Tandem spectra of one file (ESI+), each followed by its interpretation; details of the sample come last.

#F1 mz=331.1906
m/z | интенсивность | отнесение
81.0701 | 266 | C6H9+
93.0700 | 239 | C7H9+
95.0856 | 238 | C7H11+
107.0856 | 251 | C8H11+
109.0648 | 207 | C7H9O+
117.0700 | 194 | C9H9+
119.0856 | 281 | C9H11+
131.0856 | 286 | C10H11+
133.1013 | 205 | C10H13+
135.0807 | 284 | C9H11O+
143.0857 | 299 | C11H11+
145.1014 | 327 | C11H13+
157.1014 | 264 | C12H13+
169.1013 | 210 | C13H13+
171.1171 | 261 | C13H15+
183.1169 | 236 | C14H15+
201.1278 | 201 | C14H17O+
211.1484 | 214 | C16H19+
225.1274 | 228 | C16H17O+
229.1224 | 212 | C15H17O2+
253.1598 | 193 | C18H21O+ (C2H6O3 lost)
271.1360 | 203 | 
271.1685 | 256 | C18H23O2+ (C2H4O2 lost)
285.1851 | 225 | C19H25O2+ (CH2O2 lost)
299.1648 | 196 | C19H23O3+ (CH4O lost)
313.1433 | 215 | 
313.1799 | 506 | C20H25O3+ (H2O lost)
331.1906 | 999 | C20H27O4+ (precursor)
-> Ion formula C20H27O4+; adduct and structure open. It comes off at 522 s.

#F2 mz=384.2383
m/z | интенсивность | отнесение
79.0545 | 482 | C6H7+
81.0701 | 538 | C6H9+
91.0543 | 862 | C7H7+
93.0700 | 686 | C7H9+
95.0856 | 398 | C7H11+
105.0700 | 600 | C8H9+
107.0856 | 423 | C8H11+
117.0700 | 999 | C9H9+
119.0856 | 559 | C9H11+
121.1013 | 475 | C9H13+
129.0699 | 589 | C10H9+
131.0856 | 905 | C10H11+
133.1013 | 662 | C10H13+
141.0699 | 482 | C11H9+
143.0856 | 689 | C11H11+
145.1013 | 716 | C11H13+
149.0963 | 349 | C10H13O+
155.0858 | 387 | C12H11+
157.1014 | 694 | C12H13+
159.1169 | 522 | C12H15+
161.0962 | 573 | C11H13O+
169.1011 | 489 | C13H13+
171.1168 | 474 | C13H15+
173.1326 | 425 | C13H17+
183.1168 | 691 | C14H15+
187.1119 | 345 | C13H15O+
197.1327 | 358 | C15H17+
201.1275 | 509 | C14H17O+
-> Ion C20H34NO6+, likely [M+NH4]+ of C20H30O6; structure open. It comes off at 522 s.

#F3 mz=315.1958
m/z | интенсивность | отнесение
79.0544 | 140 | C6H7+
81.0701 | 160 | C6H9+
83.0494 | 138 | C5H7O+
91.0543 | 218 | C7H7+
93.0700 | 217 | C7H9+
95.0493 | 999 | C6H7O+
95.0857 | 166 | C7H11+
97.0649 | 378 | C6H9O+
105.0700 | 203 | C8H9+
107.0857 | 165 | C8H11+
117.0700 | 177 | C9H9+
119.0856 | 237 | C9H11+
125.0962 | 147 | C8H13O+
131.0858 | 162 | C10H11+
133.1013 | 140 | C10H13+
143.0857 | 205 | C11H11+
145.1013 | 243 | C11H13+
149.0963 | 160 | C10H13O+
157.1015 | 206 | C12H13+
161.0962 | 157 | C11H13O+
167.0855 | 183 | C13H11+
171.1171 | 145 | C13H15+
185.0966 | 154 | C13H13O+
187.1123 | 184 | C13H15O+
255.1383 | 290 | C17H19O2+ (C3H8O lost)
297.1487 | 155 | 
297.1852 | 237 | C20H25O2+ (H2O lost)
315.1962 | 654 | C20H27O3+ (precursor)
-> Ion formula C20H27O3+; adduct and structure open. It comes off at 524 s.

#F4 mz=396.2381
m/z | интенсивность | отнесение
81.0702 | 182 | C6H9+
89.0599 | 198 | 
97.1013 | 487 | C7H13+
107.0856 | 235 | C8H11+
117.0547 | 706 | C5H9O3+
125.0963 | 808 | C8H13O+
157.1225 | 999 | C9H17O2+
159.1170 | 206 | C12H15+
195.1223 | 358 | C8H19O5+
223.1163 | 235 | 
259.1323 | 183 | 
269.1536 | 203 | C18H21O2+
277.1434 | 182 | C16H21O4+
283.1696 | 227 | C19H23O2+
287.1641 | 190 | C18H23O3+
301.1802 | 331 | C19H25O3+ (C2H9NO3 lost)
315.1959 | 272 | C20H27O3+ (CH7NO3 lost)
319.1536 | 193 | C18H23O5+ (C3H11NO lost)
329.1749 | 380 | C20H25O4+ (CH9NO2 lost)
333.1695 | 187 | C19H25O5+ (C2H9NO lost)
333.2065 | 252 | C20H29O4+ (CH5NO2 lost)
343.1907 | 291 | C21H27O4+ (2 H2O + NH3 lost)
347.1487 | 276 | 
347.1859 | 442 | C20H27O5+ (CH7NO lost)
361.1635 | 274 | 
361.2017 | 570 | C21H29O5+ (H2O + NH3 lost)
379.1740 | 277 | 
379.2127 | 374 | C21H31O6+ (NH3 lost)
-> Ion C21H34NO6+, likely [M+NH4]+ of C21H30O6; structure open. It comes off at 524 s.

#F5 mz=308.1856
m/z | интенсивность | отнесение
83.0493 | 40 | C5H7O+
83.0857 | 47 | C6H11+
97.1013 | 236 | C7H13+
99.0805 | 307 | C6H11O+
117.0547 | 85 | C5H9O3+
119.0493 | 42 | C8H7O+
125.0962 | 393 | C8H13O+
133.0649 | 79 | C9H9O+
135.0653 | 55 | C5H11O4+
151.0756 | 132 | C9H11O2+
157.1225 | 545 | C9H17O2+
159.0806 | 46 | C11H11O+
161.0599 | 280 | C10H9O2+
165.0913 | 56 | C10H13O2+
175.0754 | 46 | C11H11O2+
185.0598 | 109 | 
185.1328 | 38 | 
193.0861 | 987 | C11H13O3+
201.1274 | 94 | C14H17O+
203.0703 | 73 | 
213.1276 | 86 | C15H17O+ (C2H9NO3 lost)
217.0859 | 47 | 
231.1382 | 74 | C15H19O2+ (C2H7NO2 lost)
241.1223 | 48 | C16H17O2+ (CH9NO2 lost)
245.1534 | 38 | 
273.1488 | 142 | C17H21O3+ (H2O + NH3 lost)
291.1593 | 999 | C17H23O4+ (NH3 lost)
308.1864 | 72 | C17H26NO4+ (precursor)
-> Ion C17H26NO4+, likely [M+NH4]+ of C17H22O4; structure open. It comes off at 528 s.

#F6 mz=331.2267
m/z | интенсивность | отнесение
79.0545 | 423 | C6H7+
81.0701 | 459 | C6H9+
91.0544 | 477 | C7H7+
93.0701 | 631 | C7H9+
95.0856 | 421 | C7H11+
105.0700 | 491 | C8H9+
107.0857 | 558 | C8H11+
109.1013 | 904 | C8H13+
111.1169 | 783 | C8H15+
117.0699 | 461 | C9H9+
119.0857 | 526 | C9H11+
129.0699 | 434 | C10H9+
131.0857 | 579 | C10H11+
133.1013 | 439 | C10H13+
143.0857 | 470 | C11H11+
145.1012 | 648 | C11H13+
157.1014 | 596 | C12H13+
159.0808 | 999 | C11H11O+
159.1168 | 456 | C12H15+
169.1014 | 721 | C13H13+
171.1171 | 572 | C13H15+
183.1170 | 452 | C14H15+
185.0962 | 666 | C13H13O+
187.1122 | 431 | C13H15O+
211.1118 | 431 | 
269.1906 | 428 | C19H25O+ (C2H6O2 lost)
299.2010 | 642 | C20H27O2+ (CH4O lost)
313.1800 | 816 | 
-> Ion formula C21H31O3+; adduct and structure open. It comes off at 529 s.

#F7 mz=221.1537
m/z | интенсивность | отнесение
105.0699 | 54 | C8H9+
119.0856 | 72 | C9H11+
121.1013 | 585 | C9H13+
123.0805 | 335 | C8H11O+ (C6H10O lost)
131.0856 | 46 | C10H11+ (C4H10O2 lost)
145.1013 | 66 | C11H13+ (C3H8O2 lost)
147.1169 | 999 | C11H15+ (C3H6O2 lost)
161.0963 | 35 | 
161.1326 | 53 | C12H17+ (C2H4O2 lost)
163.1119 | 620 | C11H15O+ (C3H6O lost)
165.0912 | 452 | C10H13O2+ (C4H8 lost)
171.1169 | 53 | C13H15+ (CH6O2 lost)
174.1040 | 51 | 
189.1275 | 779 | C13H17O+ (CH4O lost)
221.1538 | 855 | C14H21O2+ (precursor)
-> Ion formula C14H21O2+; adduct and structure open. It comes off at 530 s.

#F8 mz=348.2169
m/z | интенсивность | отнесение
85.0652 | 37 | 
93.0700 | 33 | 
95.0857 | 33 | 
107.0857 | 38 | 
109.1013 | 152 | C8H13+
111.1170 | 182 | C8H15+
119.0855 | 46 | C9H11+
133.1012 | 34 | 
145.1013 | 38 | 
157.1015 | 39 | 
159.0807 | 133 | C11H11O+
171.1164 | 34 | 
173.0963 | 43 | C12H13O+
183.1173 | 35 | 
185.0962 | 75 | C13H13O+
199.1120 | 36 | 
203.0704 | 95 | C12H11O3+
225.1639 | 53 | C17H21+
267.1743 | 58 | C19H23O+ (CH7NO3 lost)
269.1900 | 103 | C19H25O+ (CH5NO3 lost)
271.1692 | 55 | C18H23O2+ (C2H7NO2 lost)
285.1487 | 46 | C18H21O3+ (C2H9NO lost)
285.1848 | 79 | C19H25O2+ (CH5NO2 lost)
295.1700 | 41 | C20H23O2+ (2 H2O + NH3 lost)
313.1795 | 228 | C20H25O3+ (H2O + NH3 lost)
331.1546 | 102 | 
331.1904 | 999 | C20H27O4+ (NH3 lost)
348.2169 | 72 | C20H30NO4+ (precursor)
-> Ion C20H30NO4+, likely [M+NH4]+ of C20H26O4; structure open. It comes off at 531 s.

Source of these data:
Source given for the study: Ocean Environmental Samples
Instrument: Q Exactive
Sample metadata: method: Q Exactive
Data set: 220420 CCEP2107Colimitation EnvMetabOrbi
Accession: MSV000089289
